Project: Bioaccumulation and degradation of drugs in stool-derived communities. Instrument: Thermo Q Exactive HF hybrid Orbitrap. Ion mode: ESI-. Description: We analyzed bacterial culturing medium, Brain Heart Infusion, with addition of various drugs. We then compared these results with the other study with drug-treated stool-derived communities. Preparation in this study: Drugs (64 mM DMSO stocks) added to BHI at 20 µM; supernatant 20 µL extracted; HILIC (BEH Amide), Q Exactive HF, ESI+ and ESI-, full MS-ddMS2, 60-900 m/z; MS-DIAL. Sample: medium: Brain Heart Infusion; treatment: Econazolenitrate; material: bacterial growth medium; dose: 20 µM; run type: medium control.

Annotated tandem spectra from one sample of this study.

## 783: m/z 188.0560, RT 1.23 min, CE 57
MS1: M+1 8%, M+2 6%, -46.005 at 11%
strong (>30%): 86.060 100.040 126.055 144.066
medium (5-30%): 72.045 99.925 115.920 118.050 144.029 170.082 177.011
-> The ion is C7H10NO5-. Confidence 1.00.

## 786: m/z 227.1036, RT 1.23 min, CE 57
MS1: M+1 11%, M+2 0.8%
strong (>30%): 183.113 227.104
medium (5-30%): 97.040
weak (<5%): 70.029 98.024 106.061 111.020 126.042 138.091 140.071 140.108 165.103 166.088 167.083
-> The ion is C10H15N2O4-. Class: Carboxylic acids and derivatives. May be an in-source fragment. Confidence 1.00.

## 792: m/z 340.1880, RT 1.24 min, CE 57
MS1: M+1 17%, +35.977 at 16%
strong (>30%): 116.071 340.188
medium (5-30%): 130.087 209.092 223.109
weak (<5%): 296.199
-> The ion is C16H26N3O5-. Confidence 0.99.

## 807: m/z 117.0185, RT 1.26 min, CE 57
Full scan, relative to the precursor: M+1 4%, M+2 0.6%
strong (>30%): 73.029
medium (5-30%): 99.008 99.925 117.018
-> C4H5O4-; most likely C4H6O4 as [M-H]-. No structure assigned. Confidence 0.99.
Possible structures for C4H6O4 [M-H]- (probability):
- Succinic acid, O=C(O)CCC(=O)O 38%
- something else 62%

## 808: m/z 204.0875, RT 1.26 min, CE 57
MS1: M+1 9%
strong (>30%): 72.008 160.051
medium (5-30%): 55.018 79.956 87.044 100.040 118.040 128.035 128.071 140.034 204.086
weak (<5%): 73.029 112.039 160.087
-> The ion is C8H14NO5-. Confidence 0.97.
Possible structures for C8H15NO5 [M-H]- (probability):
- COC(=O)C(C)NC(C(=O)O)C(C)O (in silico) 10%
- CCC(NC(C(=O)O)C(C)O)C(=O)O 9%
- something else 81%

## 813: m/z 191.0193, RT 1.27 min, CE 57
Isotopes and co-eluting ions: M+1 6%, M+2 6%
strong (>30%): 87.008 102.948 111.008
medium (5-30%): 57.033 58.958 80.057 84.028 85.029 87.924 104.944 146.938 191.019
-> C6H8O7, seen as [M-H]-; assigned to Citric acid, O=C(O)CC(O)(CC(=O)O)C(=O)O. Confidence 0.94.
Possible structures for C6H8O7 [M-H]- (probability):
- Citric acid, O=C(O)CC(O)(CC(=O)O)C(=O)O 94%
- something else 6%

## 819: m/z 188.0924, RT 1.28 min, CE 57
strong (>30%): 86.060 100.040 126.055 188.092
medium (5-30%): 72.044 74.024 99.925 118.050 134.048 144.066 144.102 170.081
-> C8H14NO4-; most likely C8H15NO4 as [M-H]-. No structure assigned. Confidence 0.97.
Possible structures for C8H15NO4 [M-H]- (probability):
- 2 -(Butylamido)-4-hydroxybutanoic acid, CCCC(=O)NC(CCO)C(=O)O 19%
- 4-hydroxy-2-(2-methylpropanoylamino)butanoic acid, CC(C)C(=O)NC(CCO)C(=O)O (in silico) 3%
- something else 78%

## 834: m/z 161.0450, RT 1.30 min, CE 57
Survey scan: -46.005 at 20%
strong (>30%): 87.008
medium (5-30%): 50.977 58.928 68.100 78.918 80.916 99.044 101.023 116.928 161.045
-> The ion is C6H9O5-. Confidence 1.00.

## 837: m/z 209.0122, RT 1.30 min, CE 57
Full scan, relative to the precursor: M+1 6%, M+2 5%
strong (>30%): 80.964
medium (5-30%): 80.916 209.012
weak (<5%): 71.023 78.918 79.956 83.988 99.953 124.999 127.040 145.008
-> C6H9O6S-; most likely C6H10O6S as [M-H]-. No structure assigned. Confidence 0.98.
Possible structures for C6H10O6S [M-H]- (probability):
- CCOC(=O)C(=O)CCS(=O)(=O)O (in silico) 8%
- 1-methoxy-1,4-dioxopentane-3-sulfonic acid, COC(=O)CC(C(C)=O)S(=O)(=O)O 3%
- something else 89%

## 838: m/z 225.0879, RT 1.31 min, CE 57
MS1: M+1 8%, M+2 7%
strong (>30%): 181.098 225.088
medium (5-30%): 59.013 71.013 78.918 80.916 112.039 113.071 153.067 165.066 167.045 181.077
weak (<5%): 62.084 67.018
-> The ion is C10H13N2O4-. Confidence 1.00.

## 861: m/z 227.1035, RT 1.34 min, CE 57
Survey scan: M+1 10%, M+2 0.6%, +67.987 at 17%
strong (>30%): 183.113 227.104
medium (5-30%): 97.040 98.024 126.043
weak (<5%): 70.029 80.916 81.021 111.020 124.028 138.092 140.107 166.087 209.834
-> The ion is C10H15N2O4-. May be an in-source fragment. Confidence 1.00.

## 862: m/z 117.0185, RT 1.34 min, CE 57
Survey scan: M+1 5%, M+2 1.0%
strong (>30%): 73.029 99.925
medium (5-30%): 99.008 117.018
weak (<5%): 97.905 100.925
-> C4H5O4-; most likely C4H6O4 as [M-H]-. No structure assigned. Confidence 0.99.
Possible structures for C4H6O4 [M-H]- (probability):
- Succinic acid, O=C(O)CCC(=O)O 38%
- something else 62%

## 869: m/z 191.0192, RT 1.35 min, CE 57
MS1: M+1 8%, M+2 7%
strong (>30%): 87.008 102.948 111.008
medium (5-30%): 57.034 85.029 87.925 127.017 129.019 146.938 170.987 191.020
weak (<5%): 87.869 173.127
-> [M-H]- of Citric acid (C6H8O7); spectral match. O=C(O)CC(O)(CC(=O)O)C(=O)O

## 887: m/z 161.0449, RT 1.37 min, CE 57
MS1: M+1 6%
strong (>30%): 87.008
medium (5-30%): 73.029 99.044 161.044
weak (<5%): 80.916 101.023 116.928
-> The ion is C6H9O5-. Confidence 1.00.

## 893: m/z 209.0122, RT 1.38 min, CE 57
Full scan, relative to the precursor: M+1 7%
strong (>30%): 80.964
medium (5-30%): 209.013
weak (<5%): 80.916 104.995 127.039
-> The ion is C6H9O6S-. Confidence 0.93.

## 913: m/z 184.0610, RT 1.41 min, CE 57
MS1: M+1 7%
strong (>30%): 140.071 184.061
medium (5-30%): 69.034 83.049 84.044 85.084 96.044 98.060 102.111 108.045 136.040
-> C8H10NO4-; most likely C8H11NO4 as [M-H]-. No structure assigned. Confidence 0.92.
Possible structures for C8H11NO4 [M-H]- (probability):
- Eglumegad, NC1(C(=O)O)CCC2C(C(=O)O)C21 28%
- 1-(2-oxopropanoyl)pyrrolidine-2-carboxylic acid, CC(=O)C(=O)N1CCCC1C(=O)O 4%
- something else 68%

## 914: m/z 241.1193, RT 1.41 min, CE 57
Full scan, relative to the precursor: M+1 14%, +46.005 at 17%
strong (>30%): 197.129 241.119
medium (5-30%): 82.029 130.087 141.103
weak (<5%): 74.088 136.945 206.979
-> C11H17N2O4-; most likely C11H18N2O4 as [M-H]-. No structure assigned. Confidence 0.97.
Possible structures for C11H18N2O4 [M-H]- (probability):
- Pyroglutamylleucine, CC(C)CC(NC(=O)C1CCC(=O)N1)C(=O)O 41%
- PyroglutamylIsoleucine, CCC(C)C(NC(=O)C1CCC(=O)N1)C(=O)O 28%
- 2-[(5-oxopyrrolidine-2-carbonyl)amino]hexanoic acid, CCCCC(NC(=O)C1CCC(=O)N1)C(=O)O 5%
- something else 26%

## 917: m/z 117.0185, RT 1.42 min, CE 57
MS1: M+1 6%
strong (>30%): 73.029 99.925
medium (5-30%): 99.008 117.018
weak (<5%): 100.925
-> C4H5O4-; most likely C4H6O4 as [M-H]-. No structure assigned. Confidence 0.99.
Possible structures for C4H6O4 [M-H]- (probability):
- Succinic acid, O=C(O)CCC(=O)O 38%
- something else 62%

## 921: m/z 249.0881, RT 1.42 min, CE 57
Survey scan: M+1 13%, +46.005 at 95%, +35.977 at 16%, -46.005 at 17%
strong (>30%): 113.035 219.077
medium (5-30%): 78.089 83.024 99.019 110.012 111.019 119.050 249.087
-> The ion is C12H13N2O4-. Confidence 0.99.

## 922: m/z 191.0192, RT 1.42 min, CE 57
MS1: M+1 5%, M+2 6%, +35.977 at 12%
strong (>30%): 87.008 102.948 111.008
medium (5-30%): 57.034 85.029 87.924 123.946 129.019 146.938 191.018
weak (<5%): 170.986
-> Neutral formula C6H8O7 ([M-H]-); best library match Citric acid, SMILES O=C(O)CC(O)(CC(=O)O)C(=O)O.

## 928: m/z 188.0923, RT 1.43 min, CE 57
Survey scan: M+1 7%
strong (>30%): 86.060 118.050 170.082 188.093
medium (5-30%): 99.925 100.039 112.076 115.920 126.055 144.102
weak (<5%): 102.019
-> C8H14NO4-; most likely C8H15NO4 as [M-H]-. No structure assigned. Confidence 0.99.
Possible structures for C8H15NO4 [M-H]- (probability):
- 2 -(Butylamido)-4-hydroxybutanoic acid, CCCC(=O)NC(CCO)C(=O)O 20%
- 4-hydroxy-2-(2-methylpropanoylamino)butanoic acid, CC(C)C(=O)NC(CCO)C(=O)O (in silico) 3%
- something else 77%

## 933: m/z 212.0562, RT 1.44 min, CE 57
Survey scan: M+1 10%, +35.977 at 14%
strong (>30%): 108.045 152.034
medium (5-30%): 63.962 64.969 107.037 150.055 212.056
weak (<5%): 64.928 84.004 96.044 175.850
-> The ion is C9H10NO5-. Confidence 0.99.

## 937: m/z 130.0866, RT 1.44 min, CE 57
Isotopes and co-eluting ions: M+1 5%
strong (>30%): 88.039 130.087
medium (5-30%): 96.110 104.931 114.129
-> The ion is C6H12NO2-. Confidence 0.95.

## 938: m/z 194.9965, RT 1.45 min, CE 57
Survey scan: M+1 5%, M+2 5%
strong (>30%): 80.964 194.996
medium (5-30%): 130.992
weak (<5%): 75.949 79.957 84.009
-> C5H7O6S-; most likely C5H8O6S as [M-H]-. No structure assigned. Confidence 0.99.
Possible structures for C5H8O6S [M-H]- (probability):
- O=C(O)C(=O)CCCS(=O)(=O)O (in silico) 7%
- 2-oxo-4-sulfopentanoic acid, CC(CC(=O)C(=O)O)S(=O)(=O)O 5%
- COC(=O)C(=O)CCS(=O)(=O)O (in silico) 3%
- something else 85%

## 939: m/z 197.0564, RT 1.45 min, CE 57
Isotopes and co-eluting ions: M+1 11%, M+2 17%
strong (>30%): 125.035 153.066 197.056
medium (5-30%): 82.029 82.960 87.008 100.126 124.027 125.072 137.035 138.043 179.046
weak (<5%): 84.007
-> The ion is C8H9N2O4-. Confidence 1.00.

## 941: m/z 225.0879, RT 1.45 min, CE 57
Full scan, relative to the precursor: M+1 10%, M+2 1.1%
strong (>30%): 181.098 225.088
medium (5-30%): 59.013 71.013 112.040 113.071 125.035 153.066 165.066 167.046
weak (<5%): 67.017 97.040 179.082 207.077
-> The ion is C10H13N2O4-. Confidence 1.00.

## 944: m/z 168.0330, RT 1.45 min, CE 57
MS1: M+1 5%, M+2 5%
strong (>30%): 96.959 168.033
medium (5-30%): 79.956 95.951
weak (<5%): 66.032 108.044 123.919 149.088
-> The ion is C4H10NO4S-. Class: Organic sulfuric acids and derivatives. Confidence 1.00.

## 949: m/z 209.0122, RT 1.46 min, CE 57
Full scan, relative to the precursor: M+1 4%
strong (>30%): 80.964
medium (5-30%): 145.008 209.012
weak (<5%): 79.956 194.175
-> C6H9O6S-; most likely C6H10O6S as [M-H]-. No structure assigned. Confidence 1.00.

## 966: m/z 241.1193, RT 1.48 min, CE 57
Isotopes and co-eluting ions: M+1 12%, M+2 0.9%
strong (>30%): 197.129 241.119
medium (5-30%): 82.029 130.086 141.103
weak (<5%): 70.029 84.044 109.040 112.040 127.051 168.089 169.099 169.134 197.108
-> C11H17N2O4-; most likely C11H18N2O4 as [M-H]-. No structure assigned. Confidence 0.98.
Possible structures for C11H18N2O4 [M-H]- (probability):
- Pyroglutamylleucine, CC(C)CC(NC(=O)C1CCC(=O)N1)C(=O)O 41%
- PyroglutamylIsoleucine, CCC(C)C(NC(=O)C1CCC(=O)N1)C(=O)O 28%
- 2-[(5-oxopyrrolidine-2-carbonyl)amino]hexanoic acid, CCCCC(NC(=O)C1CCC(=O)N1)C(=O)O 5%
- something else 26%

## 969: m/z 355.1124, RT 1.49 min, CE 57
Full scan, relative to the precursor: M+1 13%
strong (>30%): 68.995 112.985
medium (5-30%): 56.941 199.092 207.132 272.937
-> C13H18F3N2O6-; most likely C11H18N2O4 as [M+CF3COO]-. No structure assigned. This ion alone may not settle the call. Confidence 0.93.

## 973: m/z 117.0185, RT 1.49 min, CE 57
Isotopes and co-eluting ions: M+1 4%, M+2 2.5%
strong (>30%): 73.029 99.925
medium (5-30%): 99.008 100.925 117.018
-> C4H5O4-; most likely C4H6O4 as [M-H]-. No structure assigned. Confidence 0.99.
Possible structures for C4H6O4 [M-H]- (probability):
- Succinic acid, O=C(O)CCC(=O)O 38%
- something else 62%

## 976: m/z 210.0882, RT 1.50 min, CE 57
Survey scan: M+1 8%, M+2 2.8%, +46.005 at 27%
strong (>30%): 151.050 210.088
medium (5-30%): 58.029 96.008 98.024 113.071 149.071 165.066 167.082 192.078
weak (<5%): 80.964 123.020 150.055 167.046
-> The ion is C9H12N3O3-. Class: Carboxylic acids and derivatives. Confidence 0.93.

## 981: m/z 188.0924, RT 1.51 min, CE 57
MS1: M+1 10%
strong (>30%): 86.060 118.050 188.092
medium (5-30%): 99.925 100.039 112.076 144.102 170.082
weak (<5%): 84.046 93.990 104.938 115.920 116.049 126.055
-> C8H14NO4-; most likely C8H15NO4 as [M-H]-. No structure assigned. Confidence 0.99.
Possible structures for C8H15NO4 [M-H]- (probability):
- 2 -(Butylamido)-4-hydroxybutanoic acid, CCCC(=O)NC(CCO)C(=O)O 20%
- 4-hydroxy-2-(2-methylpropanoylamino)butanoic acid, CC(C)C(=O)NC(CCO)C(=O)O (in silico) 3%
- something else 77%
